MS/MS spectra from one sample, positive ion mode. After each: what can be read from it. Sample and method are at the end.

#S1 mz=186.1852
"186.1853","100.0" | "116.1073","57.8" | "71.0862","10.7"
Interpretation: Likely formula C11H23NO ([M+H]+, ion C11H24NO+). Observed at 11.6 min.
Chance of each structure for C11H23NO [M+H]+: CCC(C)CNC(=O)C(C)C(C)C (in silico): 0.12; N-[(2S)-2-methylbutyl]hexanamide, CCCCCC(=O)NCC(C)CC: 0.08; 3-methyl-N-(2-methylbutyl)pentanamide, CCC(C)CNC(=O)CC(C)CC: 0.08; N-pentylhexanamide, CCCCCNC(=O)CCCCC: 0.07; other: 0.65
Peaks: 71.0862 C5H11+ (loss of C6H13NO); 116.1073 C6H14NO+ (loss of C5H10); 186.1853 C11H24NO+ (precursor)

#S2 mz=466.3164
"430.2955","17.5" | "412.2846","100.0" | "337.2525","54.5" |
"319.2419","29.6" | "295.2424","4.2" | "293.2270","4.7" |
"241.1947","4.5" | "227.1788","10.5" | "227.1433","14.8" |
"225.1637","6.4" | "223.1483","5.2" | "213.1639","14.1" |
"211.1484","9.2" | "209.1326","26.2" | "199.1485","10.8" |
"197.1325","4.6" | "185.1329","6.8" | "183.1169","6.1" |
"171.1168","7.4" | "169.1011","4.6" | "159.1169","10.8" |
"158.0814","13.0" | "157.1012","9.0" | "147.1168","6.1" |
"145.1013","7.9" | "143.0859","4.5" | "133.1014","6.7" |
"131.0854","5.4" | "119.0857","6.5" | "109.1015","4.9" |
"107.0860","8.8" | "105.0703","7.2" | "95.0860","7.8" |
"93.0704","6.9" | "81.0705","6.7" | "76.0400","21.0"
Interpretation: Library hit: glycocholic acid; C26H43NO6; [M+H]+; CC(CCC(=O)NCC(=O)O)C1CCC2C3C(O)CC4CC(O)CCC4(C)C3CC(O)C12C. Class: Steroids and steroid derivatives. Observed at 11.0 min.
Peaks: 76.0400 C2H6NO2+; 81.0705 C6H9+; 93.0704 C7H9+; 95.0860 C7H11+; 105.0703 C8H9+; 107.0860 C8H11+; 109.1015 C8H13+; 119.0857 C9H11+; 131.0854 C10H11+; 133.1014 C10H13+; 143.0859 C11H11+; 145.1013 C11H13+; 147.1168 C11H15+; 157.1012 C12H13+; 158.0814 C7H12NO3+ (piece *C(C)CCC(=O)NCC(=O)O); 159.1169 C12H15+; 169.1011 C13H13+; 171.1168 C13H15+; 183.1169 C14H15+; 185.1329 C14H17+; 197.1325 C15H17+; 199.1485 C15H19+; 209.1326 C16H17+; 211.1484 C16H19+; 213.1639 C16H21+; 223.1483 C17H19+; 225.1637 C17H21+; 227.1433 C16H19O+; 412.2846 C23H40O6+•; 430.2955 C26H40NO4+ (loss of 2 H2O)

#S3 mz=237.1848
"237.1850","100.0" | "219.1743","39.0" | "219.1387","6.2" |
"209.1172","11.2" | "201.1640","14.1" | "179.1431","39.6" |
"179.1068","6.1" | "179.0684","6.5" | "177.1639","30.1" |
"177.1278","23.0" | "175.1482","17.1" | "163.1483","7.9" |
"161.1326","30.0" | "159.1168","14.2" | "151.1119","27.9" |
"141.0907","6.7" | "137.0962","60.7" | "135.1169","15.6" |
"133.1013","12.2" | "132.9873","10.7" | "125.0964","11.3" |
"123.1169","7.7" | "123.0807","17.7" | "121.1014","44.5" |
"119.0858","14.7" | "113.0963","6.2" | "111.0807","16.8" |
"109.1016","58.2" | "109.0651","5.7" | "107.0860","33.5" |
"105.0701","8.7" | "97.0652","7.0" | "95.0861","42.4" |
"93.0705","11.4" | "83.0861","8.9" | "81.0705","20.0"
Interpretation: The ion is C15H25O2+. Observed at 11.0 min.
Peaks: 81.0705 C6H9+ (loss of C9H16O2); 83.0861 C6H11+ (loss of C9H14O2); 93.0705 C7H9+ (loss of C8H16O2); 95.0861 C7H11+ (loss of C8H14O2); 97.0652 C6H9O+ (loss of C9H16O); 105.0701 C8H9+ (loss of C7H16O2); 107.0860 C8H11+ (loss of C7H14O2); 109.0651 C7H9O+ (loss of C8H16O); 109.1016 C8H13+ (loss of C7H12O2); 111.0807 C7H11O+ (loss of C8H14O); 113.0963 C7H13O+ (loss of C8H12O); 119.0858 C9H11+ (loss of C6H14O2); 121.1014 C9H13+ (loss of C6H12O2); 123.0807 C8H11O+ (loss of C7H14O); 123.1169 C9H15+ (loss of C6H10O2); 125.0964 C8H13O+ (loss of C7H12O); 133.1013 C10H13+ (loss of C5H12O2); 135.1169 C10H15+ (loss of C5H10O2); 137.0962 C9H13O+ (loss of C6H12O); 141.0907 C8H13O2+ (loss of C7H12); 151.1119 C10H15O+ (loss of C5H10O); 159.1168 C12H15+ (loss of C3H10O2); 161.1326 C12H17+ (loss of C3H8O2); 163.1483 C12H19+ (loss of C3H6O2); 175.1482 C13H19+ (loss of C2H6O2); 177.1278 C12H17O+ (loss of C3H8O); 177.1639 C13H21+ (loss of C2H4O2); 179.1068 C11H15O2+ (loss of C4H10); 179.1431 C12H19O+ (loss of C3H6O); 201.1640 C15H21+ (loss of 2 H2O); 219.1743 C15H23O+ (loss of H2O); 237.1850 C15H25O2+ (precursor)

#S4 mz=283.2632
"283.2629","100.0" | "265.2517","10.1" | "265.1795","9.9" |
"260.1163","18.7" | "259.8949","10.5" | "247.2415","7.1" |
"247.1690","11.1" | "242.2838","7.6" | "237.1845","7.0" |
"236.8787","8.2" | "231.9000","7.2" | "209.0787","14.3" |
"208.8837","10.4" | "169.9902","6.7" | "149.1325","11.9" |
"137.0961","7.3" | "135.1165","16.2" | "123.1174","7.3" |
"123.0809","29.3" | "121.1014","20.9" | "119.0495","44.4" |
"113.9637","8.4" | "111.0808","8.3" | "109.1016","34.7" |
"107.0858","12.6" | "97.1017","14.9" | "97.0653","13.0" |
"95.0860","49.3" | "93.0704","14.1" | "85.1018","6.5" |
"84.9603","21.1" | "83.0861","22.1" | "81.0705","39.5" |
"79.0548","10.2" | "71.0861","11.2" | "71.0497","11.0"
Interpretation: Likely formula C18H34O2 ([M+H]+, ion C18H35O2+). Observed at 10.6 min.
Peaks: 71.0497 C4H7O+; 71.0861 C5H11+; 79.0548 C6H7+; 81.0705 C6H9+; 83.0861 C6H11+; 85.1018 C6H13+ (loss of C12H22O2); 93.0704 C7H9+ (loss of C11H26O2); 95.0860 C7H11+ (loss of C11H24O2); 97.0653 C6H9O+ (loss of C12H26O); 97.1017 C7H13+ (loss of C11H22O2); 107.0858 C8H11+ (loss of C10H24O2); 109.1016 C8H13+ (loss of C10H22O2); 111.0808 C7H11O+ (loss of C11H24O); 121.1014 C9H13+ (loss of C9H22O2); 123.0809 C8H11O+ (loss of C10H24O); 123.1174 C9H15+ (loss of C9H20O2); 135.1165 C10H15+ (loss of C8H20O2); 137.0961 C9H13O+ (loss of C9H22O); 149.1325 C11H17+ (loss of C7H18O2); 283.2629 C18H35O2+ (precursor)

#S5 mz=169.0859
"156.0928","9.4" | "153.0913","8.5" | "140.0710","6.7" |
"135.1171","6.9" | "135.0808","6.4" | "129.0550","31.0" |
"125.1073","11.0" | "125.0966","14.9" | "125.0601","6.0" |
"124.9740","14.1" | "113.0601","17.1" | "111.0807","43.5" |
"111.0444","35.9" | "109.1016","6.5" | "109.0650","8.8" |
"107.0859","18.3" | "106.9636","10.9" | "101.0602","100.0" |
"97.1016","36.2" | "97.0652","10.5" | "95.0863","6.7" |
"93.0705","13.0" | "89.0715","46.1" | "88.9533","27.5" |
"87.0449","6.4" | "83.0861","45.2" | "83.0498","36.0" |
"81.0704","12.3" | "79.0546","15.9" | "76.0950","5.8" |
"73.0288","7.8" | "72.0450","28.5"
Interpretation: The ion is C9H13O3+. Observed at 11.4 min.
Peaks: 73.0288 C3H5O2+ (loss of C6H8O); 79.0546 C6H7+ (loss of C3H6O3); 81.0704 C6H9+ (loss of C3H4O3); 83.0498 C5H7O+ (loss of C4H6O2); 83.0861 C6H11+ (loss of C3H2O3); 87.0449 C4H7O2+ (loss of C5H6O); 93.0705 C7H9+ (loss of C2H4O3); 95.0863 C7H11+ (loss of C2H2O3); 97.0652 C6H9O+ (loss of C3H4O2); 97.1016 C7H13+ (loss of C2O3); 101.0602 C5H9O2+ (loss of C4H4O); 107.0859 C8H11+ (loss of CH2O3); 109.0650 C7H9O+ (loss of C2H4O2); 111.0444 C6H7O2+ (loss of C3H6O); 111.0807 C7H11O+ (loss of C2H2O2); 113.0601 C6H9O2+ (loss of C3H4O); 125.0601 C7H9O2+ (loss of C2H4O); 125.0966 C8H13O+ (loss of CO2); 129.0550 C6H9O3+ (loss of C3H4)

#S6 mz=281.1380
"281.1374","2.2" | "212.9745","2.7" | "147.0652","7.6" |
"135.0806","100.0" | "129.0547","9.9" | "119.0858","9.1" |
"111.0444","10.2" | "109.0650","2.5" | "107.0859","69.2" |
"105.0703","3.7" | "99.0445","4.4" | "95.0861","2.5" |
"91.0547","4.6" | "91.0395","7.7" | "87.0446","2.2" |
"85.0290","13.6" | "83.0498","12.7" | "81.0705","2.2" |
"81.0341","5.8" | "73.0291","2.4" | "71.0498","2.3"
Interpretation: The ion is C15H21O5+. Observed at 11.2 min.
Chance of each structure for C15H22O6 [M+H-H2O]+: Cc1ccc(C2OC(CO)C(O)C(C(O)CO)O2)cc1C: 0.09; Cc1ccc(C2OCC(O)C(C(O)C(O)CO)O2)c(C)c1: 0.05; other: 0.86
Peaks: 81.0341 C5H5O+; 83.0498 C5H7O+ (loss of C10H14O4); 85.0290 C4H5O2+ (loss of C11H16O3); 91.0395 C3H7O3+ (loss of C12H14O2); 91.0547 C7H7+ (loss of C8H14O5); 99.0445 C5H7O2+ (loss of C10H14O3); 107.0859 C8H11+ (loss of C7H10O5); 111.0444 C6H7O2+ (loss of C9H14O3); 119.0858 C9H11+ (loss of C6H10O5); 129.0547 C6H9O3+ (loss of C9H12O2); 135.0806 C9H11O+ (loss of C6H10O4); 147.0652 C6H11O4+ (loss of C9H10O); 281.1374 C15H21O5+ (precursor)

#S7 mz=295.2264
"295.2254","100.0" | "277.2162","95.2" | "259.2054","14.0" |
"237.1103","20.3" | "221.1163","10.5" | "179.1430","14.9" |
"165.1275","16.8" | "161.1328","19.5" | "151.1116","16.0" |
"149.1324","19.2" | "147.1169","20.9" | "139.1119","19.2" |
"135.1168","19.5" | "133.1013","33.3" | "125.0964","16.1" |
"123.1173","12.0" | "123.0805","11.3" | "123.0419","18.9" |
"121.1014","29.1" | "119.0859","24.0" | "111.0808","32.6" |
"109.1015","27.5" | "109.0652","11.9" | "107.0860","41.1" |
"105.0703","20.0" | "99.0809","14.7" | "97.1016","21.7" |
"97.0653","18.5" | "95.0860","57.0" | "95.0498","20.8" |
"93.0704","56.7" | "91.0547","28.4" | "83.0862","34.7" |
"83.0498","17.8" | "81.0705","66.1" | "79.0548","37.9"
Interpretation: [M+H]+ of C18H30O3. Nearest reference: FA 18:3;O; the fit is partial. Class: fatty acid. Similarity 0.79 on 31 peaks. Observed at 11.4 min.
Peaks: 79.0548 C6H7+; 81.0705 C6H9+; 83.0498 C5H7O+; 83.0862 C6H11+; 91.0547 C7H7+; 93.0704 C7H9+; 95.0498 C6H7O+; 95.0860 C7H11+; 97.0653 C6H9O+ (loss of C12H22O2); 97.1016 C7H13+ (loss of C11H18O3); 99.0809 C6H11O+ (loss of C12H20O2); 105.0703 C8H9+ (loss of C10H22O3); 107.0860 C8H11+ (loss of C10H20O3); 109.1015 C8H13+ (loss of C10H18O3); 111.0808 C7H11O+ (loss of C11H20O2); 119.0859 C9H11+ (loss of C9H20O3); 121.1014 C9H13+ (loss of C9H18O3); 123.0805 C8H11O+ (loss of C10H20O2); 123.1173 C9H15+ (loss of C9H16O3); 125.0964 C8H13O+ (loss of C10H18O2); 133.1013 C10H13+ (loss of C8H18O3); 135.1168 C10H15+ (loss of C8H16O3); 147.1169 C11H15+ (loss of C7H16O3); 149.1324 C11H17+ (loss of C7H14O3); 151.1116 C10H15O+ (loss of C8H16O2); 161.1328 C12H17+ (loss of C6H14O3); 165.1275 C11H17O+ (loss of C7H14O2); 179.1430 C12H19O+ (loss of C6H12O2); 277.2162 C18H29O2+ (loss of H2O); 295.2254 C18H31O3+ (precursor)

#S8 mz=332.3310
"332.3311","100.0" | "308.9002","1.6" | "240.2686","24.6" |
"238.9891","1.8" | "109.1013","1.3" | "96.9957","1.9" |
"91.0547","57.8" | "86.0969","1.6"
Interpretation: Benzyl-dimethyl-tetradecylammonium, CCCCCCCCCCCCCC[N+](C)(C)Cc1ccccc1 or a close isomer (C23H42N, [M]+). Likely class: Benzene and substituted derivatives. Observed at 10.8 min.
Chance of each structure for C23H42N [M]+: Benzyl-dimethyl-tetradecylammonium, CCCCCCCCCCCCCC[N+](C)(C)Cc1ccccc1: 0.93; other: 0.07
Peaks: 91.0547 C7H7+; 240.2686 C16H34N+ (loss of C7H8); 332.3311 C23H42N+ (precursor)

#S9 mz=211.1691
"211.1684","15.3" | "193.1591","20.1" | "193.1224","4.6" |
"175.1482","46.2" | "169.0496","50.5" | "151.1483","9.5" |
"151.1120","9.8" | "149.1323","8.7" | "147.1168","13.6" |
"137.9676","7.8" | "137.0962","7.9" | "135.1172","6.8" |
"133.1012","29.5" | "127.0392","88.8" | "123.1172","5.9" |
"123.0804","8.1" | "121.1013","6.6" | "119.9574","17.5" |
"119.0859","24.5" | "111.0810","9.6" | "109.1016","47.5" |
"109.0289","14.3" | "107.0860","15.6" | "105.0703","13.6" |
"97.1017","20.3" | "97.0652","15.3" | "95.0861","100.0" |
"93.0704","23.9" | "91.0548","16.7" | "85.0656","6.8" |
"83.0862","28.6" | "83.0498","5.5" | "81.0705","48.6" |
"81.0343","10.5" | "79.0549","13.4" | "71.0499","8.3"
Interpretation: The ion is C13H23O2+. Observed at 10.6 min.
Chance of each structure for C13H22O2 [M+H]+: 1-oxacyclotetradec-10-en-2-one, O=C1CCCCCCCC=CCCCO1: 0.14; 13-methyl-1-oxacyclotridec-10-en-2-one, CC1CC=CCCCCCCCC(=O)O1: 0.05; other: 0.81
Peaks: 71.0499 C4H7O+ (loss of C9H16O); 79.0549 C6H7+ (loss of C7H16O2); 81.0343 C5H5O+ (loss of C8H18O); 81.0705 C6H9+ (loss of C7H14O2); 83.0498 C5H7O+ (loss of C8H16O); 83.0862 C6H11+ (loss of C7H12O2); 85.0656 C5H9O+ (loss of C8H14O); 91.0548 C7H7+ (loss of C6H16O2); 93.0704 C7H9+ (loss of C6H14O2); 95.0861 C7H11+ (loss of C6H12O2); 97.0652 C6H9O+ (loss of C7H14O); 97.1017 C7H13+ (loss of C6H10O2); 105.0703 C8H9+ (loss of C5H14O2); 107.0860 C8H11+ (loss of C5H12O2); 109.1016 C8H13+ (loss of C5H10O2); 111.0810 C7H11O+ (loss of C6H12O); 121.1013 C9H13+ (loss of C4H10O2); 123.0804 C8H11O+ (loss of C5H12O); 123.1172 C9H15+ (loss of C4H8O2); 133.1012 C10H13+ (loss of C3H10O2); 135.1172 C10H15+ (loss of C3H8O2); 137.0962 C9H13O+ (loss of C4H10O); 147.1168 C11H15+ (loss of C2H8O2); 149.1323 C11H17+ (loss of C2H6O2); 151.1120 C10H15O+ (loss of C3H8O); 151.1483 C11H19+ (loss of C2H4O2); 175.1482 C13H19+ (loss of 2 H2O); 193.1591 C13H21O+ (loss of H2O); 211.1684 C13H23O2+ (precursor)

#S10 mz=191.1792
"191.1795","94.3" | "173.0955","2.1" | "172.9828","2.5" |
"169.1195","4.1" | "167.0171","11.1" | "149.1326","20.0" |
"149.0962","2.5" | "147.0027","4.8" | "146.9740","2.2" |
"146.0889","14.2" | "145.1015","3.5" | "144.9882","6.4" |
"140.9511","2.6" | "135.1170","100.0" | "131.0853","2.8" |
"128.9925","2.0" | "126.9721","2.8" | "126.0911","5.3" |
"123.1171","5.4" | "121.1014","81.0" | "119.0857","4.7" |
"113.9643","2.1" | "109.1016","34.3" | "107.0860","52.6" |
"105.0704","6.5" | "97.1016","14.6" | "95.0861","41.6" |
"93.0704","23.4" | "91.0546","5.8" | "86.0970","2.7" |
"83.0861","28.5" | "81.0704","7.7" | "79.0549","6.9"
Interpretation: The ion is C14H23+. Observed at 11.4 min.
Peaks: 79.0549 C6H7+ (loss of C8H16); 81.0704 C6H9+ (loss of C8H14); 83.0861 C6H11+ (loss of C8H12); 91.0546 C7H7+ (loss of C7H16); 93.0704 C7H9+ (loss of C7H14); 95.0861 C7H11+ (loss of C7H12); 97.1016 C7H13+ (loss of C7H10); 105.0704 C8H9+ (loss of C6H14); 107.0860 C8H11+ (loss of C6H12); 109.1016 C8H13+ (loss of C6H10); 119.0857 C9H11+ (loss of C5H12); 121.1014 C9H13+ (loss of C5H10); 123.1171 C9H15+ (loss of C5H8); 135.1170 C10H15+ (loss of C4H8); 149.1326 C11H17+ (loss of C3H6); 191.1795 C14H23+ (precursor)

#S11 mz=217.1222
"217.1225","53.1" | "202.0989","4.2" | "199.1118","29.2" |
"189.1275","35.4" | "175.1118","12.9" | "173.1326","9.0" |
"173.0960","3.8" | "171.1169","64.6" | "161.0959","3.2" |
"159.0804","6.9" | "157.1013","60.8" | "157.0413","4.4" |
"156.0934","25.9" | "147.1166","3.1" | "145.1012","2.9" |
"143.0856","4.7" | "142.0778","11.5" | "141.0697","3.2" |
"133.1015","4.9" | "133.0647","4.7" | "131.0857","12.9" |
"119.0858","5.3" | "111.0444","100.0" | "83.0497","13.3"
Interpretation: The ion is C14H17O2+. Observed at 10.8 min.
Peaks: 83.0497 C5H7O+ (loss of C9H10O); 111.0444 C6H7O2+ (loss of C8H10); 119.0858 C9H11+ (loss of C5H6O2); 131.0857 C10H11+ (loss of C4H6O2); 133.0647 C9H9O+ (loss of C5H8O); 133.1015 C10H13+ (loss of C4H4O2); 142.0778 C11H10+•; 143.0856 C11H11+ (loss of C3H6O2); 156.0934 C12H12+•; 157.1013 C12H13+ (loss of C2H4O2); 159.0804 C11H11O+ (loss of C3H6O); 171.1169 C13H15+ (loss of CH2O2); 173.1326 C13H17+ (loss of CO2); 175.1118 C12H15O+ (loss of C2H2O); 189.1275 C13H17O+ (loss of CO); 199.1118 C14H15O+ (loss of H2O); 217.1225 C14H17O2+ (precursor)

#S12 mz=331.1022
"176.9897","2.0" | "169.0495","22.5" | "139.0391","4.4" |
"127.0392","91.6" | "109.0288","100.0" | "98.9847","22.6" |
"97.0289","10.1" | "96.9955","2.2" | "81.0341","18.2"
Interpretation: The ion is C14H19O9+. Likely class: Carboxylic acids and derivatives. Observed at 11.0 min.
Chance of each structure for C14H20O10 [M+H-H2O]+: CC(=O)OCC1OC(O)C(OC(C)=O)C(OC(C)=O)C1OC(C)=O: 0.18; other: 0.82
Peaks: 81.0341 C5H5O+; 97.0289 C5H5O2+; 109.0288 C6H5O2+; 127.0392 C6H7O3+; 139.0391 C7H7O3+ (loss of C7H12O6); 169.0495 C8H9O4+ (loss of C6H10O5)

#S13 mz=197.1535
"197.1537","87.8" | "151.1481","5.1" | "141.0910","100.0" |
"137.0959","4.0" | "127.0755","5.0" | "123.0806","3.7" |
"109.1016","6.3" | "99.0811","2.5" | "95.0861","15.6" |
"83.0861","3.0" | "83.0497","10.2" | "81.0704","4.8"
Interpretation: The ion is C12H21O2+. Observed at 11.8 min.
Peaks: 81.0704 C6H9+ (loss of C6H12O2); 83.0497 C5H7O+ (loss of C7H14O); 95.0861 C7H11+ (loss of C5H10O2); 109.1016 C8H13+ (loss of C4H8O2); 127.0755 C7H11O2+ (loss of C5H10); 141.0910 C8H13O2+ (loss of C4H8); 151.1481 C11H19+ (loss of CH2O2); 197.1537 C12H21O2+ (precursor)

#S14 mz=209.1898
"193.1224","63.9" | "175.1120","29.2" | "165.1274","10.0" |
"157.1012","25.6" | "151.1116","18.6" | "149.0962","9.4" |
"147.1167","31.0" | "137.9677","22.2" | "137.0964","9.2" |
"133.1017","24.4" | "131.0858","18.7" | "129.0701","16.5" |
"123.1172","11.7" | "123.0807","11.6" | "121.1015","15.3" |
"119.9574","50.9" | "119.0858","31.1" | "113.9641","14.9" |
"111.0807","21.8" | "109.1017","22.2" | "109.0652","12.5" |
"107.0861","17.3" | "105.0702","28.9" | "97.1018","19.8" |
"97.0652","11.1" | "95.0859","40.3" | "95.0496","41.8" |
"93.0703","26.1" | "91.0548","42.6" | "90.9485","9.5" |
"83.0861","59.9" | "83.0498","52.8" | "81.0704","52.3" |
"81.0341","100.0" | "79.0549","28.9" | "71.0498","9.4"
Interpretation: Likely formula C14H24O ([M+H]+, ion C14H25O+). Observed at 11.2 min.
Chance of each structure for C14H24O [M+H]+: 2-decylfuran, CCCCCCCCCCc1ccco1: 0.11; other: 0.89
Peaks: 71.0498 C4H7O+ (loss of C10H18); 79.0549 C6H7+ (loss of C8H18O); 81.0341 C5H5O+ (loss of C9H20); 81.0704 C6H9+ (loss of C8H16O); 83.0498 C5H7O+ (loss of C9H18); 83.0861 C6H11+ (loss of C8H14O); 91.0548 C7H7+ (loss of C7H18O); 93.0703 C7H9+ (loss of C7H16O); 95.0496 C6H7O+ (loss of C8H18); 95.0859 C7H11+ (loss of C7H14O); 97.0652 C6H9O+ (loss of C8H16); 97.1018 C7H13+ (loss of C7H12O); 105.0702 C8H9+ (loss of C6H16O); 107.0861 C8H11+ (loss of C6H14O); 109.0652 C7H9O+ (loss of C7H16); 109.1017 C8H13+ (loss of C6H12O); 111.0807 C7H11O+ (loss of C7H14); 121.1015 C9H13+ (loss of C5H12O); 123.0807 C8H11O+ (loss of C6H14); 123.1172 C9H15+ (loss of C5H10O); 137.0964 C9H13O+ (loss of C5H12); 147.1167 C11H15+ (loss of C3H10O); 151.1116 C10H15O+ (loss of C4H10); 165.1274 C11H17O+ (loss of C3H8)

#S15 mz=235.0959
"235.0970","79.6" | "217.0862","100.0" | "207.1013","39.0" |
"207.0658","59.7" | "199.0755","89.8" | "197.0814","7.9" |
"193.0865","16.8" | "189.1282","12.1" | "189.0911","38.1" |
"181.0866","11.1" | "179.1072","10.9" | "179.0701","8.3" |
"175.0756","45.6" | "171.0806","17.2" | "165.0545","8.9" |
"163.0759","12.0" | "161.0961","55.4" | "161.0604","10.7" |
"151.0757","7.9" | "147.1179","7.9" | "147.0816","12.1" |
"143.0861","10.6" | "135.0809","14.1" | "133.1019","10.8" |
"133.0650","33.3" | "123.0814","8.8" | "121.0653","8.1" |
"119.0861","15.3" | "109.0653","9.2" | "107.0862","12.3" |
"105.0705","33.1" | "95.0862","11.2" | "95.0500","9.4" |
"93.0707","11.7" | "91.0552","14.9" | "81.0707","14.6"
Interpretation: The ion is C13H15O4+. Observed at 10.5 min.
Peaks: 81.0707 C6H9+ (loss of C7H6O4); 91.0552 C7H7+ (loss of C6H8O4); 93.0707 C7H9+ (loss of C6H6O4); 95.0500 C6H7O+ (loss of C7H8O3); 95.0862 C7H11+ (loss of C6H4O4); 105.0705 C8H9+ (loss of C5H6O4); 107.0862 C8H11+ (loss of C5H4O4); 109.0653 C7H9O+ (loss of C6H6O3); 119.0861 C9H11+ (loss of C4H4O4); 121.0653 C8H9O+ (loss of C5H6O3); 123.0814 C8H11O+ (loss of C5H4O3); 133.0650 C9H9O+ (loss of C4H6O3); 133.1019 C10H13+ (loss of C3H2O4); 135.0809 C9H11O+ (loss of C4H4O3); 143.0861 C11H11+ (loss of C2H4O4); 147.0816 C10H11O+ (loss of C3H4O3); 147.1179 C11H15+ (loss of C2O4); 151.0757 C9H11O2+ (loss of C4H4O2); 161.0604 C10H9O2+ (loss of C3H6O2); 161.0961 C11H13O+ (loss of C2H2O3); 163.0759 C10H11O2+ (loss of C3H4O2); 165.0545 C9H9O3+ (loss of C4H6O); 171.0806 C12H11O+ (loss of CH2O2 + H2O); 175.0756 C11H11O2+ (loss of C2H4O2); 179.0701 C10H11O3+ (loss of C3H4O); 179.1072 C11H15O2+ (loss of C2O2); 181.0866 C10H13O3+ (loss of C3H2O); 189.0911 C12H13O2+ (loss of CH2O2); 193.0865 C11H13O3+ (loss of C2H2O); 197.0814 C10H13O4+ (loss of C3H2); 199.0755 C13H11O2+ (loss of 2 H2O); 207.0658 C11H11O4+ (loss of C2H4); 207.1013 C12H15O3+ (loss of CO); 217.0862 C13H13O3+ (loss of H2O); 235.0970 C13H15O4+ (precursor)

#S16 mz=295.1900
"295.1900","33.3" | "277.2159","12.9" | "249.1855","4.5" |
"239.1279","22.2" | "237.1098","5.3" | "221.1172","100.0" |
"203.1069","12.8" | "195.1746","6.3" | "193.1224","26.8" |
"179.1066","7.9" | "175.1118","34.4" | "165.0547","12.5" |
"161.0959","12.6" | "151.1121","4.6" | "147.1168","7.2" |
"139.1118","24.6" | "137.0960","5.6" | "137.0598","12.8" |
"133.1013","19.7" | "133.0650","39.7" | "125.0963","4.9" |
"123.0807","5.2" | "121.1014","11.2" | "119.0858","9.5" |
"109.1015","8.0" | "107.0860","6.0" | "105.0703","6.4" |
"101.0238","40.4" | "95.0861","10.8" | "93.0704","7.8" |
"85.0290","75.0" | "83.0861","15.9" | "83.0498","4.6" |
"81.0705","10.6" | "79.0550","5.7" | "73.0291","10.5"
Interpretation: The ion is C17H27O4+. Observed at 11.2 min.
Peaks: 73.0291 C3H5O2+; 79.0550 C6H7+; 81.0705 C6H9+; 83.0498 C5H7O+; 83.0861 C6H11+; 85.0290 C4H5O2+; 93.0704 C7H9+; 95.0861 C7H11+; 101.0238 C4H5O3+ (loss of C13H22O); 105.0703 C8H9+ (loss of C9H18O4); 107.0860 C8H11+ (loss of C9H16O4); 109.1015 C8H13+ (loss of C9H14O4); 119.0858 C9H11+ (loss of C8H16O4); 121.1014 C9H13+ (loss of C8H14O4); 123.0807 C8H11O+ (loss of C9H16O3); 125.0963 C8H13O+ (loss of C9H14O3); 133.0650 C9H9O+ (loss of C8H18O3); 133.1013 C10H13+ (loss of C7H14O4); 137.0598 C8H9O2+ (loss of C9H18O2); 137.0960 C9H13O+ (loss of C8H14O3); 139.1118 C9H15O+ (loss of C8H12O3); 147.1168 C11H15+ (loss of C6H12O4); 151.1121 C10H15O+ (loss of C7H12O3); 161.0959 C11H13O+ (loss of C6H14O3); 165.0547 C9H9O3+ (loss of C8H18O); 175.1118 C12H15O+ (loss of C5H12O3); 179.1066 C11H15O2+ (loss of C6H12O2); 193.1224 C12H17O2+ (loss of C5H10O2); 195.1746 C13H23O+ (loss of C4H4O3); 221.1172 C13H17O3+ (loss of C4H10O); 239.1279 C13H19O4+ (loss of C4H8); 249.1855 C16H25O2+ (loss of CH2O2); 295.1900 C17H27O4+ (precursor)

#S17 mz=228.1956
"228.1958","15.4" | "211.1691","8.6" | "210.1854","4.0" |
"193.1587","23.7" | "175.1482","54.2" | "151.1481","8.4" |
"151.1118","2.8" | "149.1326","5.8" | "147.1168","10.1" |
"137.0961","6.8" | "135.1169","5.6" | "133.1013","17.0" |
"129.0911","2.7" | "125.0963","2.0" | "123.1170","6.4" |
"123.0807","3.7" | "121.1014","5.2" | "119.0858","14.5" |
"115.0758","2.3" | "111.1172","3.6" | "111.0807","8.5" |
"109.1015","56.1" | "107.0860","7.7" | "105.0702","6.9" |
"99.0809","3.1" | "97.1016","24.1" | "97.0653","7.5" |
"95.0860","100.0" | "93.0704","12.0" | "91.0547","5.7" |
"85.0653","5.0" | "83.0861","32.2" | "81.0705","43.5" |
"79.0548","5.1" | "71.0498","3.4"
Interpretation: The ion is C13H26NO2+. Likely class: Fatty Acyls. Observed at 10.5 min.
Peaks: 79.0548 C6H7+ (loss of C7H19NO2); 81.0705 C6H9+ (loss of C7H17NO2); 83.0861 C6H11+ (loss of C7H15NO2); 85.0653 C5H9O+ (loss of C8H17NO); 91.0547 C7H7+ (loss of C6H19NO2); 93.0704 C7H9+ (loss of C6H17NO2); 95.0860 C7H11+ (loss of C6H15NO2); 97.0653 C6H9O+ (loss of C7H17NO); 97.1016 C7H13+ (loss of C6H13NO2); 105.0702 C8H9+ (loss of C5H17NO2); 107.0860 C8H11+ (loss of C5H15NO2); 109.1015 C8H13+ (loss of C5H13NO2); 111.0807 C7H11O+ (loss of C6H15NO); 119.0858 C9H11+ (loss of C4H15NO2); 121.1014 C9H13+ (loss of C4H13NO2); 123.1170 C9H15+ (loss of C4H11NO2); 133.1013 C10H13+ (loss of C3H13NO2); 135.1169 C10H15+ (loss of C3H11NO2); 147.1168 C11H15+ (loss of C2H11NO2); 149.1326 C11H17+ (loss of C2H9NO2); 151.1481 C11H19+ (loss of C2H7NO2); 175.1482 C13H19+ (loss of 2 H2O + NH3); 193.1587 C13H21O+ (loss of H2O + NH3); 210.1854 C13H24NO+ (loss of H2O); 211.1691 C13H23O2+ (loss of NH3); 228.1958 C13H26NO2+ (precursor)

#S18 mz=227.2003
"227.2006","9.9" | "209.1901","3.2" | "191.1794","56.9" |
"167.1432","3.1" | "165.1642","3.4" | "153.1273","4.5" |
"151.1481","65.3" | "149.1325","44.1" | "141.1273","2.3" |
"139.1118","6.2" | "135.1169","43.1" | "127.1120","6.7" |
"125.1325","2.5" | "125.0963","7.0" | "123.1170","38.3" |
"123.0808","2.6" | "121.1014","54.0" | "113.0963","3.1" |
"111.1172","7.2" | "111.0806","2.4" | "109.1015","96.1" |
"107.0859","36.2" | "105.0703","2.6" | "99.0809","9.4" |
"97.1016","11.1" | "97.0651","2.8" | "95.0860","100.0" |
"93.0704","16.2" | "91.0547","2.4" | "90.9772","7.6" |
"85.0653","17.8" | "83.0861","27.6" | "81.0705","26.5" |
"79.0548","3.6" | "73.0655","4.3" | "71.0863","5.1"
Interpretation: Likely formula C14H26O2 ([M+H]+, ion C14H27O2+). Observed at 11.4 min.
Peaks: 71.0863 C5H11+ (loss of C9H16O2); 73.0655 C4H9O+ (loss of C10H18O); 81.0705 C6H9+ (loss of C8H18O2); 83.0861 C6H11+ (loss of C8H16O2); 85.0653 C5H9O+ (loss of C9H18O); 93.0704 C7H9+ (loss of C7H18O2); 95.0860 C7H11+ (loss of C7H16O2); 97.1016 C7H13+ (loss of C7H14O2); 99.0809 C6H11O+ (loss of C8H16O); 107.0859 C8H11+ (loss of C6H16O2); 109.1015 C8H13+ (loss of C6H14O2); 111.1172 C8H15+ (loss of C6H12O2); 121.1014 C9H13+ (loss of C5H14O2); 123.1170 C9H15+ (loss of C5H12O2); 125.0963 C8H13O+ (loss of C6H14O); 127.1120 C8H15O+ (loss of C6H12O); 139.1118 C9H15O+ (loss of C5H12O); 149.1325 C11H17+ (loss of C3H10O2); 151.1481 C11H19+ (loss of C3H8O2); 153.1273 C10H17O+ (loss of C4H10O); 191.1794 C14H23+ (loss of 2 H2O); 227.2006 C14H27O2+ (precursor)

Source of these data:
Organism listed for the study: Streptomyces
Acquired on: Q Exactive
Study: Comparative genomics metabolomics analysis of Streptomyces species
Accession: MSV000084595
